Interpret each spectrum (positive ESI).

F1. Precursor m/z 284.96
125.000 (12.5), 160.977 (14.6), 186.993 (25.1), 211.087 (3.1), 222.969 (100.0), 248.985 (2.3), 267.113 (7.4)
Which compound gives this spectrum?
Neutral formula C6H12Cl3O4P ([M+H]+); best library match Tris(2-chloroethyl) phosphate, SMILES O=P(OCCCl)(OCCCl)OCCCl. A positional isomer or stereoisomer could give the same spectrum. (Organic acids and derivatives / Organic phosphoric acids and derivatives). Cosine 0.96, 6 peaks. Retention 6.4 min.

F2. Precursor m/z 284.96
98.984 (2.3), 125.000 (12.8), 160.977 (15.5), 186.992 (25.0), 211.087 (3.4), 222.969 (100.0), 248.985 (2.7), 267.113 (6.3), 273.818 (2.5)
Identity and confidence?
C6H12Cl3O4P, seen as [M+H]+. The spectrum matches Tris(2-chloroethyl) phosphate, O=P(OCCCl)(OCCCl)OCCCl (MSI level 2). Stereochemistry is not determined. (Organic acids and derivatives > Organic phosphoric acids and derivatives). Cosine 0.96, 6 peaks. Retention 6.4 min.

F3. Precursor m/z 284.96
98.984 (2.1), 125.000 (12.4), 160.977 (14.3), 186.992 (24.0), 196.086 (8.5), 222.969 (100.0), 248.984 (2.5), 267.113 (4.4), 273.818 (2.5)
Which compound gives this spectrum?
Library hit: Tris(2-chloroethyl) phosphate; C6H12Cl3O4P; [M+H]+; O=P(OCCCl)(OCCCl)OCCCl. Belongs to Organic phosphoric acids and derivatives. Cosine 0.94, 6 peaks. Retention 6.5 min.

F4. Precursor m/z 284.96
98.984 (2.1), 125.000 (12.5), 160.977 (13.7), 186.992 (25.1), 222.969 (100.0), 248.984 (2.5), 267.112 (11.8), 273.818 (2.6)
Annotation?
Level 2: Tris(2-chloroethyl) phosphate | C6H12Cl3O4P | [M+H]+ | O=P(OCCCl)(OCCCl)OCCCl. (Organic acids and derivatives > Organic phosphoric acids and derivatives). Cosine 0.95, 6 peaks. Retention 7.0 min.

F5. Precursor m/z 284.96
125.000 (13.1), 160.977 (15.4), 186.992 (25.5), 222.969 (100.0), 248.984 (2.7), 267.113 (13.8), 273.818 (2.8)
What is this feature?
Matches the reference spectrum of Tris(2-chloroethyl) phosphate. Formula C6H12Cl3O4P, ion [M+H]+, structure ClCCOP(=O)(OCCCl)OCCCl. Belongs to Organic acids and derivatives > Organic phosphoric acids and derivatives. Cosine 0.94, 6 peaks. Retention 7.1 min.

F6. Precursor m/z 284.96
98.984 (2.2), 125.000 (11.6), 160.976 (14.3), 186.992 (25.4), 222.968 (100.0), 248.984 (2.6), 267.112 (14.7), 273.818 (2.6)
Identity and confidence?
Neutral formula C6H12Cl3O4P ([M+H]+); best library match Tris(2-chloroethyl) phosphate, SMILES O=P(OCCCl)(OCCCl)OCCCl. A positional isomer or stereoisomer could give the same spectrum. Class: Organic acids and derivatives / Organic phosphoric acids and derivatives. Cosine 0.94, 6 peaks. Retention 7.2 min.

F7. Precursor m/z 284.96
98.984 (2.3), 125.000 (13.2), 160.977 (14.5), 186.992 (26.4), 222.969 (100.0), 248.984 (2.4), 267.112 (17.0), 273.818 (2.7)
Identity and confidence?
Putatively Tris(2-chloroethyl) phosphate (C6H12Cl3O4P, [M+H]+): O=P(OCCCl)(OCCCl)OCCCl Regioisomers cannot be ruled out by MS2. Compound class: Organic acids and derivatives > Organic phosphoric acids and derivatives. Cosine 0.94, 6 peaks. Retention 7.3 min.

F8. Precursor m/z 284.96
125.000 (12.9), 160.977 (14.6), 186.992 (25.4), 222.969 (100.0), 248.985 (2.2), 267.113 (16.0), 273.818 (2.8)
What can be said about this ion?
Putatively Tris(2-chloroethyl) phosphate (C6H12Cl3O4P, [M+H]+): O=P(OCCCl)(OCCCl)OCCCl. (Organic acids and derivatives / Organic phosphoric acids and derivatives). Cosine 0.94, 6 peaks. Retention 7.4 min.

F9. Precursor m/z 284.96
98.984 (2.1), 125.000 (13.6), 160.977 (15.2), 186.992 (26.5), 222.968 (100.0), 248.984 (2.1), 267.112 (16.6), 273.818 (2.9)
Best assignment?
Tris(2-chloroethyl) phosphate, C6H12Cl3O4P, [M+H]+, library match (level 2). SMILES O=P(OCCCl)(OCCCl)OCCCl Stereochemistry is not determined. Compound class: Organic acids and derivatives > Organic phosphoric acids and derivatives. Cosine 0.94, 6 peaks. Retention 7.5 min.

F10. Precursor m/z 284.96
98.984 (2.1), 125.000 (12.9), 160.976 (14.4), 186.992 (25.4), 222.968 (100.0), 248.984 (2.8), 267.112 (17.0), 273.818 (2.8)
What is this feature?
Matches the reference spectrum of Tris(2-chloroethyl) phosphate. Formula C6H12Cl3O4P, ion [M+H]+, structure O=P(OCCCl)(OCCCl)OCCCl. (Organic acids and derivatives > Organic phosphoric acids and derivatives). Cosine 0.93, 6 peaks. Retention 7.6 min.

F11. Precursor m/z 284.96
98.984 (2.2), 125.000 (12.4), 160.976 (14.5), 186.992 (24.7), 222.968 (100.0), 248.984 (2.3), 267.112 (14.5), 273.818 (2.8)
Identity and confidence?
Tris(2-chloroethyl) phosphate, C6H12Cl3O4P, [M+H]+, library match (level 2). SMILES O=P(OCCCl)(OCCCl)OCCCl. (Organic acids and derivatives > Organic phosphoric acids and derivatives). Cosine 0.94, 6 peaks. Retention 7.7 min.

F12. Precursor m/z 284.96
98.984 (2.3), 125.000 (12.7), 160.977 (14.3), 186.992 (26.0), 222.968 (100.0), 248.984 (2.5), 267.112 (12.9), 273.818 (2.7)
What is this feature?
[M+H]+ of Tris(2-chloroethyl) phosphate (C6H12Cl3O4P); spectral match. ClCCOP(=O)(OCCCl)OCCCl. (Organic acids and derivatives > Organic phosphoric acids and derivatives). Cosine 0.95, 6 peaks. Retention 7.8 min.

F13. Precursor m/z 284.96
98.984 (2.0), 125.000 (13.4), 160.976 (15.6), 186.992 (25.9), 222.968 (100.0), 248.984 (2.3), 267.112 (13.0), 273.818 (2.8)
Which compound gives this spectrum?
Putatively Tris(2-chloroethyl) phosphate (C6H12Cl3O4P, [M+H]+): O=P(OCCCl)(OCCCl)OCCCl Stereochemistry is not determined. Belongs to Organic acids and derivatives > Organic phosphoric acids and derivatives. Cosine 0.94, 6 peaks. Retention 7.9 min.

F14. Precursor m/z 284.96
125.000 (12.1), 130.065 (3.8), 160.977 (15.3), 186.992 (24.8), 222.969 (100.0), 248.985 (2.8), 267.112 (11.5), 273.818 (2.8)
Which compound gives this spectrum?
Neutral formula C6H12Cl3O4P ([M+H]+); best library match Tris(2-chloroethyl) phosphate, SMILES O=P(OCCCl)(OCCCl)OCCCl. A positional isomer or stereoisomer could give the same spectrum. Compound class: Organic phosphoric acids and derivatives. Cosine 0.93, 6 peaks. Retention 8.0 min.

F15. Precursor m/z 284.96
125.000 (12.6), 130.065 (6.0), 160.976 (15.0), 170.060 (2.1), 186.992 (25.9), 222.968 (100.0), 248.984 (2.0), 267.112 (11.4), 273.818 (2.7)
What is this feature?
Putatively Tris(2-chloroethyl) phosphate (C6H12Cl3O4P, [M+H]+): O=P(OCCCl)(OCCCl)OCCCl. Compound class: Organic acids and derivatives > Organic phosphoric acids and derivatives. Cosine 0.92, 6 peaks. Retention 8.0 min.

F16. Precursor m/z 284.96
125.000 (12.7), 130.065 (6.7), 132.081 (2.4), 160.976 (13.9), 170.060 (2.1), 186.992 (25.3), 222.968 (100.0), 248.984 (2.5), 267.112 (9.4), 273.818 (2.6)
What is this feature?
Tris(2-chloroethyl) phosphate, C6H12Cl3O4P, [M+H]+, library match (level 2). SMILES C(CCl)OP(=O)(OCCCl)OCCCl. Class: Organic acids and derivatives > Organic phosphoric acids and derivatives. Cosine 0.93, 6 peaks. Retention 8.1 min.

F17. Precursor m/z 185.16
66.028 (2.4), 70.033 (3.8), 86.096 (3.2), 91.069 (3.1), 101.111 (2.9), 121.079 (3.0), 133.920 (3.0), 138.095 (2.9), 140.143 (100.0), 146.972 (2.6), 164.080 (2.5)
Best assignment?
No confident match or formula. Retention 8.5 min.

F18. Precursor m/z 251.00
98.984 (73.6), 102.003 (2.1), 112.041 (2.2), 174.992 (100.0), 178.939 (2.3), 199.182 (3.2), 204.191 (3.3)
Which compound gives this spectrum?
Not annotated. Retention 8.6 min.

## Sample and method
Organism listed for the study: Bacteria
Acquired on: LTQ Orbitrap
Sample: strain: isolate KP030; medium: ISP-2 broth with sea salt; material: fermentation extract (cells and resin, ethyl acetate); method: LTQ Orbitrap positive mode
Project: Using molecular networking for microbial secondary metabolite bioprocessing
Keywords: Actinomycetes, Bacillus
